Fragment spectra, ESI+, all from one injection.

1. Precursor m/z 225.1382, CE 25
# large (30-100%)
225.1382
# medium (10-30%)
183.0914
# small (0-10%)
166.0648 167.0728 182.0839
C15H17N2+; most likely C15H16N2 as [M+H]+. No structure assigned. Estimated probability 0.99. Observed at 1.1 min.
Fragment ions: 166.0648: C12H8N+ | 183.0914: C12H11N2+ | 225.1382: C15H17N2+ precursor

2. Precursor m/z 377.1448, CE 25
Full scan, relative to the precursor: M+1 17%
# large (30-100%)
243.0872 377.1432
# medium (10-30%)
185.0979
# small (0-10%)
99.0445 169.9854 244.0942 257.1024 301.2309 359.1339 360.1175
Not annotated. Observed at 1.0 min.

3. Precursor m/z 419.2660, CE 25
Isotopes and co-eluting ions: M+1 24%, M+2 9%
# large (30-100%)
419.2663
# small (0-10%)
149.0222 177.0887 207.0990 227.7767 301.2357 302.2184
No annotation. Observed at 1.1 min.

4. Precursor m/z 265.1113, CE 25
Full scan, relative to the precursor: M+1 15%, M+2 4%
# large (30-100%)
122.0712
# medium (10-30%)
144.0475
The ion is C12H17N4OS+. Class: Diazines. Estimated probability 1.00. Observed at 1.0 min.
Fragment ions: 122.0712: C6H8N3+ | 144.0475: C6H10NOS+

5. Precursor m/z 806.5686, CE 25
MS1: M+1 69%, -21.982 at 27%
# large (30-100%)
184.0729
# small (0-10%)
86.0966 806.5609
PC 38:6, C46H80NO8P, [M+H]+; phosphatidylcholine by its class-specific fragments. Observed at 0.9 min.
Fragment ions: 184.0729: C5H15NO4P+

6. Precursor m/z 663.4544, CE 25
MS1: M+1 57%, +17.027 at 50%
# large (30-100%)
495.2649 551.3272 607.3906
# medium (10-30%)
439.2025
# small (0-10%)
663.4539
Putatively Tris(2,4-di-tert-butylphenyl)phosphate (C42H63O4P, [M+H]+): CC(C)(C)c1ccc(OP(=O)(Oc2ccc(C(C)(C)C)cc2C(C)(C)C)Oc2ccc(C(C)(C)C)cc2C(C)(C)C)c(C(C)(C)C)c1. Belongs to Organic acids and derivatives / Organic phosphoric acids and derivatives. Observed at 1.1 min.
Fragment ions: 439.2025: C26H32O4P+ | 495.2649: C30H40O4P+ | 551.3272: C34H48O4P+ | 607.3906: C38H56O4P+ | 663.4539: C42H64O4P+ precursor

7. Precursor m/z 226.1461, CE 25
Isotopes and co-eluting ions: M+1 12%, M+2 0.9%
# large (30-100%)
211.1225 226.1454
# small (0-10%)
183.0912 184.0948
No annotation. Observed at 1.1 min.

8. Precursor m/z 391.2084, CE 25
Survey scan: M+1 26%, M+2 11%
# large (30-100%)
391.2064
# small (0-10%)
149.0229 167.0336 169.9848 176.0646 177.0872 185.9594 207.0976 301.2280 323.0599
Unassigned. Observed at 1.1 min.

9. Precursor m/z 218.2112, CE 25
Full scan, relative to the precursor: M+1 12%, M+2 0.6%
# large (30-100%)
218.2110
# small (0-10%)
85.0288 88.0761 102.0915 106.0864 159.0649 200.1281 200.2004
The ion is C12H28NO2+. Estimated probability 1.00. Observed at 1.0 min.
Fragment ions: 200.2004: C12H26NO+ | 218.2110: C12H28NO2+ precursor

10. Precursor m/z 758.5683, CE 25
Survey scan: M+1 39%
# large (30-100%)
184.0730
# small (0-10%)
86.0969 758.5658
Level 3: PC 34:2 | C42H80NO8P | [M+H]+. Observed at 0.9 min.
Fragment ions: 184.0730: C5H15NO4P+ | 758.5658: C42H81NO8P+ precursor

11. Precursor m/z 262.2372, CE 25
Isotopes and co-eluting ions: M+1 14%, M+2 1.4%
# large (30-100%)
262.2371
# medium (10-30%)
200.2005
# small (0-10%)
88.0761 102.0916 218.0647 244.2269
C14H32NO3+; most likely C14H31NO3 as [M+H]+. No structure assigned. Class: Organonitrogen compounds. Estimated probability 0.99. Observed at 1.0 min.
Possible structures for C14H31NO3 [M+H]+ (probability): 2-[2-(2-hydroxyethoxy)ethyl-octylamino]ethanol, CCCCCCCCN(CCO)CCOCCO 49% | something else 51%
Fragment ions: 88.0761: C4H10NO+ | 102.0916: C5H12NO+ | 200.2005: C12H26NO+ | 244.2269: C14H30NO2+ | 262.2371: C14H32NO3+ precursor

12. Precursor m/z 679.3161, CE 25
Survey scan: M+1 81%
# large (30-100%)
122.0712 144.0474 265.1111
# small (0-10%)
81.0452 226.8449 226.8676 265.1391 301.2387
Not annotated. Observed at 1.2 min.

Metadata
Sample origin: Mus musculus
Instrument: Thermo Q Exactive Plus Orbitrap
Genotype: wild type
Material: liver
Method: positive mode, reversed phase C18
Treatment: 24 h fasting, no NAC
Study: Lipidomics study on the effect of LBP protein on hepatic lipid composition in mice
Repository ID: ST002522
